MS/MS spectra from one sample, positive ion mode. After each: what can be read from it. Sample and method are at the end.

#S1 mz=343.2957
>50%: [240.233 [C15H30NO+]]
5-20%: [81.080, 95.086 [C7H11+], 109.101 [C8H13+], 170.918, 187.064, 225.783, 241.236, 242.238, 251.201 [C16H27O2+]]
-> Ion formula C19H39N2O3+; adduct and structure open. Class: Carboxylic acids and derivatives. It comes off at 5.5 min.

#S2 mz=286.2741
>50%: [268.264 [C17H34NO+]]
20-50%: [100.074, 269.267]
5-20%: [86.060 [C4H8NO+], 88.076 [C4H10NO+], 95.088, 97.066 [C6H9O+], 118.088, 270.277, 286.273 [C17H36NO2+ (precursor)]]
-> Ion formula C17H36NO2+; adduct and structure open. It comes off at 6.1 min.

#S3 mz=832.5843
>50%: [184.074 [C5H15NO4P+]]
5-20%: [146.983, 185.076, 475.301, 560.500, 575.503 [C37H67O4+], 649.520, 773.516 [C45H74O8P+], 828.550, 832.582 [C48H83NO8P+ (precursor)]]
-> [M+H]+ of PC 40:7, C48H82NO8P. It comes off at 8.7 min.

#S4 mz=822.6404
>50%: [184.074 [C5H15NO4P+]]
20-50%: [822.640 [C48H89NO7P+ (precursor)]]
5-20%: [95.085 [C7H11+], 97.103, 245.192, 264.267, 603.531, 646.610, 683.595 [C45H79O4+], 761.588 [C46H82O6P+]]
-> [M+H]+ of PC O-40:5, C48H88NO7P (rule-based lipid annotation). It comes off at 9.7 min.

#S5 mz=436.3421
>50%: [149.023 [C8H5O3+]]
20-50%: [150.027]
5-20%: [95.061, 95.083, 98.104, 123.119, 149.134, 167.037, 167.145, 434.360]
-> Ion formula C26H46NO4+; adduct and structure open. Class: Benzene and substituted derivatives. It comes off at 10.0 min.
Chance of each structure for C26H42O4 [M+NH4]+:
- 0.09 Dinonyl phthalate, CCCCCCCCCOC(=O)c1ccccc1C(=O)OCCCCCCCCC
- 0.05 bis(2-ethylheptyl) benzene-1,2-dicarboxylate, CCCCCC(CC)COC(=O)c1ccccc1C(=O)OCC(CC)CCCCC
- 0.05 2-octadecoxycarbonylbenzoic acid, CCCCCCCCCCCCCCCCCCOC(=O)c1ccccc1C(=O)O
- 0.04 Octyl decyl phthalate, CCCCCCCCCCOC(=O)c1ccccc1C(=O)OCCCCCCCC
- 0.77 other

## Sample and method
Species named by the depositors: Homo sapiens
Mass spectrometer: maXis
This injection: material: fermented food; food sample: FF6
Data set: CF Sputum vs. Food
